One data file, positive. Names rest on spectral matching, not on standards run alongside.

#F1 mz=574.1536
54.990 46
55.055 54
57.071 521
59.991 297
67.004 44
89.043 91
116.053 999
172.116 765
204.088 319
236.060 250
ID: No confident match or formula. Retention time: 1989 s.

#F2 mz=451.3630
57.071 315 C4H9+
69.071 27
71.086 277 C5H11+
73.066 49 C4H9O+
85.102 191 C6H13+
87.045 30
89.060 999
97.102 23
133.086 249
177.112 32
ID: Ion formula C24H51O7+; adduct and structure open. Class: Organooxygen compounds. Confidence 1.00. Retention time: 1856 s.

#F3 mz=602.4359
84.082 55 C5H10N+
86.097 477 C5H12N+
170.096 178 C12H12N+
171.105 84
174.092 272 C11H12NO+
202.087 79 C12H12NO2+
234.058 113
319.148 132
336.175 999 C17H26N3O2S+
337.178 80
ID: Ion C35H60N3O3S+, likely [M+H]+ of C35H59N3O3S; structure open. Confidence 0.93. Retention time: 2553 s.
Ranked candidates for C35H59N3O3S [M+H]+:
  CCCCCCCCCCCCCCCCCC(=O)NCCCCCNS(=O)(=O)c1cccc2c(N(C)C)cccc12 (in silico) 0.21
  none of these 0.79

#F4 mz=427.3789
57.071 294 C4H9+
69.071 70 C5H9+
71.086 356 C5H11+
81.071 93 C6H9+
97.102 50 C7H13+
121.102 325 C9H13+
139.112 734 C9H15O+
149.096 73 C10H13O+
185.118 207 C10H17O3+
203.128 999 C10H19O4+
ID: Ion C26H51O4+, likely [M+H]+ of C26H50O4; structure open. Confidence 0.98. Retention time: 2648 s.
Ranked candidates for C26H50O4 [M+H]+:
  bis (2ethylhexyl) sebacate, CCCCC(CC)COC(=O)CCCCCCCCC(=O)OCC(CC)CCCC 0.11
  Dioctyl sebacate, CCCCCCCCOC(=O)CCCCCCCCC(=O)OCCCCCCCC 0.08
  none of these 0.81

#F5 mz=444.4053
57.071 168 C4H9+
71.086 276 C5H11+
81.070 57 C6H9+
93.914 29
121.101 149 C9H13+
139.112 409 C9H15O+
149.096 34
185.118 218 C10H17O3+
203.128 999 C10H19O4+
204.132 33
ID: Ion C26H54NO4+, likely [M+NH4]+ of C26H50O4; structure open. Class: Fatty Acyls. Confidence 0.94. Retention time: 2653 s.
Ranked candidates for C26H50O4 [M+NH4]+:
  bis (2ethylhexyl) sebacate, CCCCC(CC)COC(=O)CCCCCCCCC(=O)OCC(CC)CCCC 0.22
  Dioctyl sebacate, CCCCCCCCOC(=O)CCCCCCCCC(=O)OCCCCCCCC 0.08
  none of these 0.70

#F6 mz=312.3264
57.071 28 C4H9+
71.087 25 C5H11+
96.987 25
97.948 21
101.942 19
130.159 116 C8H20N+
312.326 999 C20H42NO+ precursor
ID: Ion formula C20H42NO+; adduct and structure open. Confidence 0.97. Retention time: 2580 s.
Ranked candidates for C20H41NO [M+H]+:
  N,N-dibutyldodecanamide, CCCCCCCCCCCC(=O)N(CCCC)CCCC 0.21
  Icosanamide, CCCCCCCCCCCCCCCCCCCC(N)=O 0.09
  N-octyldodecanamide, CCCCCCCCCCCC(=O)NCCCCCCCC 0.08
  2-(octylamino)dodecan-3-one, CCCCCCCCCC(=O)C(C)NCCCCCCCC 0.07
  none of these 0.55

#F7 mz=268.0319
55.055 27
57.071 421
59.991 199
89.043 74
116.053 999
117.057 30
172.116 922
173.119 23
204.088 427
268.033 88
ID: No annotation. Retention time: 2412 s.

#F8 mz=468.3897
57.071 257 C4H9+
71.086 241 C5H11+
73.066 61 C4H9O+
85.102 191 C6H13+
87.045 31
89.060 999
97.102 26
117.091 27
133.086 348
177.113 56
ID: Ion C24H54NO7+, likely [M+NH4]+ of C24H50O7; structure open. Confidence 0.98. Retention time: 1856 s.
Ranked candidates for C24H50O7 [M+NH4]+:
  Hexaethylene glycol monododecyl ether, CCCCCCCCCCCCOCCOCCOCCOCCOCCOCCO 0.54
  none of these 0.46

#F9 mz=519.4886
57.071 32
58.066 34
81.071 98 C6H9+
123.117 999 C9H15+
124.121 47
148.076 58 C9H10NO+
380.353 128 C24H46NO2+
446.400 684 C29H52NO2+ (loss of C4H11N)
447.404 115
519.489 537 C33H63N2O2+ precursor
ID: Best ion formula, uncertain: C33H63N2O2+. Confidence 0.79. Retention time: 1920 s.

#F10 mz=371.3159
55.055 34 C4H7+
57.071 225 C4H9+
71.086 328 C5H11+
83.050 31 C5H7O+
101.060 680 C5H9O2+
111.045 748 C6H7O2+
129.055 999 C6H9O3+
130.059 20
147.065 732 C6H11O4+
204.087 67
ID: C22H42O4, seen as [M+H]+. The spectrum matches Di(2-ethylhexyl) adipate, CCCCC(CC)COC(=O)CCCCC(=O)OCC(CC)CCCC (MSI level 2). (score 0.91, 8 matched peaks). Retention time: 2286 s.

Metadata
Source given for the study: environmental samples
Sample: method: hydroxyl derivatization
Study: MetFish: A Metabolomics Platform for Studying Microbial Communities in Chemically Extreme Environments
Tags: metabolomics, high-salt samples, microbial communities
